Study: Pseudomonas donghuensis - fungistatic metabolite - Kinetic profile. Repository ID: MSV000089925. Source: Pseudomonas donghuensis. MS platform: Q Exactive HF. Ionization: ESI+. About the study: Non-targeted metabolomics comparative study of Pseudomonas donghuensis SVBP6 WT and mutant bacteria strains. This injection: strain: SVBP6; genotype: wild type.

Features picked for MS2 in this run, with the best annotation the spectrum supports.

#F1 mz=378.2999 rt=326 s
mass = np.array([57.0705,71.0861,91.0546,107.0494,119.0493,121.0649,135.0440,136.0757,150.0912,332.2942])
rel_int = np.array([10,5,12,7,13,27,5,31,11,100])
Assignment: Assigned ions: 332.2942 C22H38NO+, 136.0757 C8H10NO+, 121.0649 C8H9O+. Ion formula C23H40NO3+; adduct and structure open. Estimated probability 1.00.

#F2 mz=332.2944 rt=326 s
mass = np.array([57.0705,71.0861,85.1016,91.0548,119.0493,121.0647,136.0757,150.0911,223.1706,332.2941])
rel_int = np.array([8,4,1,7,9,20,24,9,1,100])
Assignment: Fragments: 136.0757 C8H10NO+, 121.0647 C8H9O+. Ion formula C22H38NO+; adduct and structure open. Estimated probability 1.00.

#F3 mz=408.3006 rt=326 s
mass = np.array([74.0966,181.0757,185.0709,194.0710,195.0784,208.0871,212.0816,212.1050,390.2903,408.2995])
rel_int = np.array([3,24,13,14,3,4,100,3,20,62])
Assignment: Ion formula C26H38N3O+; adduct and structure open. Estimated probability 0.96.

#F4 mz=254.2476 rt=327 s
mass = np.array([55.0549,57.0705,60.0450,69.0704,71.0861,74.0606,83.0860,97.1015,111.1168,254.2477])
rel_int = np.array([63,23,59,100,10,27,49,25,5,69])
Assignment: Ion formula C16H32NO+; adduct and structure open. Estimated probability 1.00.
Possible structures for C16H31NO [M+H]+ (probability): N-[(E)-tetradec-2-enyl]acetamide, CCCCCCCCCCCC=CCNC(C)=O, p=0.22 | other, p=0.78

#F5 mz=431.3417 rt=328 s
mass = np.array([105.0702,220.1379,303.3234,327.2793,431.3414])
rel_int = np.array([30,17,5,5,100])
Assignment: Ion formula C30H43N2+; adduct and structure open. Estimated probability 0.94.

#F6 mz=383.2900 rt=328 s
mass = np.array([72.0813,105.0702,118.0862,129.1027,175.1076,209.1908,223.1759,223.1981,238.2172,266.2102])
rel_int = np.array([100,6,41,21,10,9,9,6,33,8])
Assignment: C21H39N2O4+; most likely C21H38N2O4 as [M+H]+. No structure assigned. Estimated probability 0.76.

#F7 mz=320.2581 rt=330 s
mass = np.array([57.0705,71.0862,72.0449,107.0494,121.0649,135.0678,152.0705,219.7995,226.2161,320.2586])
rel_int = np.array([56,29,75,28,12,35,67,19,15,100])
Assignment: Ion formula C20H34NO2+; adduct and structure open. Estimated probability 0.99.

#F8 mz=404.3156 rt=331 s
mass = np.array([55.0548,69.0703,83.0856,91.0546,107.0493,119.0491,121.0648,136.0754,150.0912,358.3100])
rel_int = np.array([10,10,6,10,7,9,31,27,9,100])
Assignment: C25H42NO3+; most likely C25H41NO3 as [M+H]+. No structure assigned. Estimated probability 0.96.
Possible structures for C25H41NO3 [M+H]+ (probability): CCCCCCC=CCCCCCCCCNC(Cc1ccc(O)cc1)C(=O)O (in silico), p=0.19 | other, p=0.81

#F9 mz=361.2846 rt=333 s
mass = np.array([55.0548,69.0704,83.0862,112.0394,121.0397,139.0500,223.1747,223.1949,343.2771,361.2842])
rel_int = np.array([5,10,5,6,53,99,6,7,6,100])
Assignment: Peaks explained: 139.0500 C6H7N2O2+, 121.0397 C6H5N2O+, 112.0394 C5H6NO2+, 83.0862 C6H11+, 69.0704 C5H9+, 55.0548 C4H7+. Ion formula probably C22H37N2O2+. Estimated probability 0.64.

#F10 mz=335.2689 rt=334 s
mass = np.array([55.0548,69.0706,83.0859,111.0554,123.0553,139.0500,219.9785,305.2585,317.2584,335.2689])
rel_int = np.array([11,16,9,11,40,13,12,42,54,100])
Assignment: Peaks explained: 317.2584 C20H33N2O+, 305.2585 C19H33N2O+. Ion formula C20H35N2O2+; adduct and structure open. Estimated probability 0.96.

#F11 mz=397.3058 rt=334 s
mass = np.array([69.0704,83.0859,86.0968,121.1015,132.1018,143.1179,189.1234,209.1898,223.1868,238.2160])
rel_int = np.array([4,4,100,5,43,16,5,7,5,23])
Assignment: Assigned ions: 238.2160 C15H28NO+, 209.1898 C14H25O+, 143.1179 C7H15N2O+, 132.1018 C6H14NO2+, 121.1015 C9H13+, 86.0968 C5H12N+. C22H41N2O4+; most likely C22H40N2O4 as [M+H]+. No structure assigned. Class: Carboxylic acids and derivatives. Estimated probability 0.83.

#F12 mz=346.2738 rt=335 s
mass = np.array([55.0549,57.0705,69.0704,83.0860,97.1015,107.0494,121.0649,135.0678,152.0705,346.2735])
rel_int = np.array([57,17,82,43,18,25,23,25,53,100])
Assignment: Ion formula C22H36NO2+; adduct and structure open. Estimated probability 0.97.

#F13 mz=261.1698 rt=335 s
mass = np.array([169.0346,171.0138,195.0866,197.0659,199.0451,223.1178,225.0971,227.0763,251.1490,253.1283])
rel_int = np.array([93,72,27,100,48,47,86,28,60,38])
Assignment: Not annotated.

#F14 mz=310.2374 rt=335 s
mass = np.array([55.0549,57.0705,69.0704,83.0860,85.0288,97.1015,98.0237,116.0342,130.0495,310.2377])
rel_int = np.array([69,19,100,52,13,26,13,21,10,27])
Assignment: Ion formula C18H32NO3+; adduct and structure open. Estimated probability 1.00.

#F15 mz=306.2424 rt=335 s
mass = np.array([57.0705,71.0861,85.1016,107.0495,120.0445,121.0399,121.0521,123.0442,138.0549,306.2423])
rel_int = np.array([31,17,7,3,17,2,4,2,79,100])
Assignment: Ion formula C19H32NO2+; adduct and structure open. Estimated probability 1.00.

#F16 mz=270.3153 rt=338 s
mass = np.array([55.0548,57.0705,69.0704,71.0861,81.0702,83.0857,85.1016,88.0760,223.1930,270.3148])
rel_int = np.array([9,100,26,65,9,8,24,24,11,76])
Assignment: Ion formula C18H40N+; adduct and structure open. Estimated probability 1.00.

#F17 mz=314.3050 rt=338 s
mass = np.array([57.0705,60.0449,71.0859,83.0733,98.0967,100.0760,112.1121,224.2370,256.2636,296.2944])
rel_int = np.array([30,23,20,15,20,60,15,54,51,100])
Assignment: Assigned ions: 296.2944 C19H38NO+, 224.2370 C15H30N+, 100.0760 C5H10NO+. C19H40NO2+; most likely C19H39NO2 as [M+H]+. No structure assigned. Estimated probability 0.84.

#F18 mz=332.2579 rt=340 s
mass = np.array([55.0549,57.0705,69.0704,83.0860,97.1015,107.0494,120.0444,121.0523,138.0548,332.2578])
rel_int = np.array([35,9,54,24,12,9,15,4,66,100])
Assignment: Peaks explained: 138.0548 C7H8NO2+, 120.0444 C7H6NO+, 97.1015 C7H13+, 83.0860 C6H11+, 69.0704 C5H9+, 55.0549 C4H7+. Ion formula C21H34NO2+; adduct and structure open. Estimated probability 1.00.

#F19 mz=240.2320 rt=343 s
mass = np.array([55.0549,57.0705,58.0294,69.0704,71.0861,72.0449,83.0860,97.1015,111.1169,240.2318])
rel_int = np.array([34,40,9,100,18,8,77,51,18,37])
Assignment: Ion formula C15H30NO+; adduct and structure open. Estimated probability 1.00.

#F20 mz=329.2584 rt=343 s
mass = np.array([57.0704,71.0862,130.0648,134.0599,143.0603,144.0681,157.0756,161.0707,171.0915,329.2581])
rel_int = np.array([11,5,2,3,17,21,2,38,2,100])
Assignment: Assigned ions: 161.0707 C9H9N2O+, 143.0603 C9H7N2+, 71.0862 C5H11+, 57.0704 C4H9+. Ion formula probably C21H33N2O+. Estimated probability 0.80.

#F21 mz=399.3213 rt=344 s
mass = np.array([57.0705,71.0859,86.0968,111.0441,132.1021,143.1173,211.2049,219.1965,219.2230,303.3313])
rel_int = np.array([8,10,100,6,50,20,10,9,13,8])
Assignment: Fragments: 211.2049 C14H27O+, 143.1173 C7H15N2O+, 132.1021 C6H14NO2+, 86.0968 C5H12N+. C22H43N2O4+; most likely C22H42N2O4 as [M+H]+. No structure assigned. Class: Carboxylic acids and derivatives. Estimated probability 0.95.

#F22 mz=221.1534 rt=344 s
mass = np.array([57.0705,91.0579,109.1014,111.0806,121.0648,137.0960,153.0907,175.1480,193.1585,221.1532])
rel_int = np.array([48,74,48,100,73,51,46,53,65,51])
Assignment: Ion formula C14H21O2+; adduct and structure open. Estimated probability 1.00.

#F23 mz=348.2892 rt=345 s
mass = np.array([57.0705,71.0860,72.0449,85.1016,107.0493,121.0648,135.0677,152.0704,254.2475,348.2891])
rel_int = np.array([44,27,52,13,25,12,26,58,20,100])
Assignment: Ion formula C22H38NO2+; adduct and structure open. Estimated probability 1.00.

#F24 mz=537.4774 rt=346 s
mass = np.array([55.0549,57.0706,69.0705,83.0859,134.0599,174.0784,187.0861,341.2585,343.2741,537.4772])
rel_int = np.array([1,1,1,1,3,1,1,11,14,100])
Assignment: Formula C36H60N2O ([M+H]+), rings plus double bonds: 8. No structure assigned.

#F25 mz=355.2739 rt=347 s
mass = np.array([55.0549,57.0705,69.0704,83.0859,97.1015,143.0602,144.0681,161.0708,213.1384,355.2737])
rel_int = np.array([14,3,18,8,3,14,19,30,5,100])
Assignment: Ion formula probably C23H35N2O+. Estimated probability 0.51.

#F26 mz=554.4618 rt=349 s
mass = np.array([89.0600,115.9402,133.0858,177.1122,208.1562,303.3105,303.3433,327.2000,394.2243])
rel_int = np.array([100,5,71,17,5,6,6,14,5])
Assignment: C29H64NO8+; most likely C29H60O8 as [M+NH4]+. No structure assigned. Estimated probability 0.97.
Possible structures for C29H60O8 [M+NH4]+ (probability): CCCCCCCCCCCCCCCOCCOCCOCCOCCOCCOCCOCCO, p=0.24 | CCCCCCCCCCCCCC(C)OCCOCCOCCOCCOCCOCCOCCO (in silico), p=0.06 | other, p=0.70

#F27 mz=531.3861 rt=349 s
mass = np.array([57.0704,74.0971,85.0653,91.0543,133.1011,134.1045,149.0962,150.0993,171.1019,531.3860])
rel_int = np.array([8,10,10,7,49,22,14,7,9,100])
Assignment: C27H56NaO8+; most likely C27H56O8 as [M+Na]+. No structure assigned. Class: Organooxygen compounds. Another ion of the same compound would help confirm this. Estimated probability 0.92.

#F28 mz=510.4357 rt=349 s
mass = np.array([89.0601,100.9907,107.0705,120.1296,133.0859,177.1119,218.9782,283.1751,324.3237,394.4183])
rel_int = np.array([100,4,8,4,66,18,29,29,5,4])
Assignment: Fragments: 283.1751 C12H27O7+, 107.0705 C4H11O3+. C27H60NO7+; most likely C27H56O7 as [M+NH4]+. No structure assigned. Estimated probability 0.93.
Possible structures for C27H56O7 [M+NH4]+ (probability): CCCCCCCCCCCCCCCOCCOCCOCCOCCOCCOCCO, p=0.36 | CCCCCCCCCCCCCC(C)OCCOCCOCCOCCOCCOCCO (in silico), p=0.07 | other, p=0.57

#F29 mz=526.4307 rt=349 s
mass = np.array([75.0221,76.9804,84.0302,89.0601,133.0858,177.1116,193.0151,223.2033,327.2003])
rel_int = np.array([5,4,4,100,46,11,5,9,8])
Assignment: C27H60NO8+; most likely C27H56O8 as [M+NH4]+. No structure assigned. Estimated probability 0.96.
Possible structures for C27H56O8 [M+NH4]+ (probability): CCCCCCCCCCCCCOCCOCCOCCOCCOCCOCCOCCO, p=0.19 | CCCCCCCCCCCC(C)OCCOCCOCCOCCOCCOCCOCCO (in silico), p=0.10 | other, p=0.71

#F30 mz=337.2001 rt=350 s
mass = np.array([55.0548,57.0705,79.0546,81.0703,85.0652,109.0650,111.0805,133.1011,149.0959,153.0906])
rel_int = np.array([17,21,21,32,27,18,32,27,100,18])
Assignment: C19H29O5+; most likely C19H28O5 as [M+H]+. No structure assigned. Estimated probability 0.93.

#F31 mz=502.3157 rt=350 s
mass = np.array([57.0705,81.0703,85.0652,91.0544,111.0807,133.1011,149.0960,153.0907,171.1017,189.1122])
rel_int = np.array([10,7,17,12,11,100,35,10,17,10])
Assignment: C29H40O6, [M+NH4]+: C1(c2ccc(CCC)cc2)OC(C(O)CO)C2OC(c3ccc(CCC)cc3)OC(CCC)C2O1 or an isomer (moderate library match).

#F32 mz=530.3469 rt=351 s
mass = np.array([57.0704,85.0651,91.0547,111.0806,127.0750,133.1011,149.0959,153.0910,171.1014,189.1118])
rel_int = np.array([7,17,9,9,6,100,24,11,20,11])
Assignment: Ion formula C31H48NO6+; adduct and structure open. Class: Benzene and substituted derivatives. Estimated probability 0.97.

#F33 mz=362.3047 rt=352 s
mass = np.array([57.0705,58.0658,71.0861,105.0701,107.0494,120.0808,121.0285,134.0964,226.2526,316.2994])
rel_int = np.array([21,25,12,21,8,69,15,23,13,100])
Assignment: Ion formula C23H40NO2+; adduct and structure open. Estimated probability 1.00.

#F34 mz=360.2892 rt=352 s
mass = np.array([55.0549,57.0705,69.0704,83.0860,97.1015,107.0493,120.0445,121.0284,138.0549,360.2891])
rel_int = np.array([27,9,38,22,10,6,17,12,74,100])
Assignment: Fragments: 138.0549 C7H8NO2+, 69.0704 C5H9+, 55.0549 C4H7+. Ion formula C23H38NO2+; adduct and structure open. Estimated probability 0.99.

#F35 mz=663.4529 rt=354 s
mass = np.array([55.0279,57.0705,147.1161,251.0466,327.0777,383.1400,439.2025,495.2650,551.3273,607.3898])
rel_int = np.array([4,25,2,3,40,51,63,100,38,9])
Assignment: Unknown.

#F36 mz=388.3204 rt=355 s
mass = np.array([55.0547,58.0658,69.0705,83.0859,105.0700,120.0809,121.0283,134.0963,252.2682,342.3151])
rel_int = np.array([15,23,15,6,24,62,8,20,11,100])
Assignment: Peaks explained: 342.3151 C24H40N+, 120.0809 C8H10N+. C25H42NO2+; most likely C25H41NO2 as [M+H]+. No structure assigned. Estimated probability 0.95.
Possible structures for C25H41NO2 [M+H]+ (probability): CCCCCCC=CCCCCCCCCNC(Cc1ccccc1)C(=O)O (in silico), p=0.15 | other, p=0.85

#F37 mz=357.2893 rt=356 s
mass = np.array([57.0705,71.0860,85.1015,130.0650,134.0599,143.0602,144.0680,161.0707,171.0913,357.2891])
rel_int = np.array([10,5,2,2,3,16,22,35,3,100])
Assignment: Ion formula probably C23H37N2O+. Estimated probability 0.65.

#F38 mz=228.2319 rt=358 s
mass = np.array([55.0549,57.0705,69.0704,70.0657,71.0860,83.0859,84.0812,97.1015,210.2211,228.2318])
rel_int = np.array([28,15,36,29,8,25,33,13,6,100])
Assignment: C14H30NO+; most likely C14H29NO as [M+H]+. No structure assigned. Estimated probability 0.86.
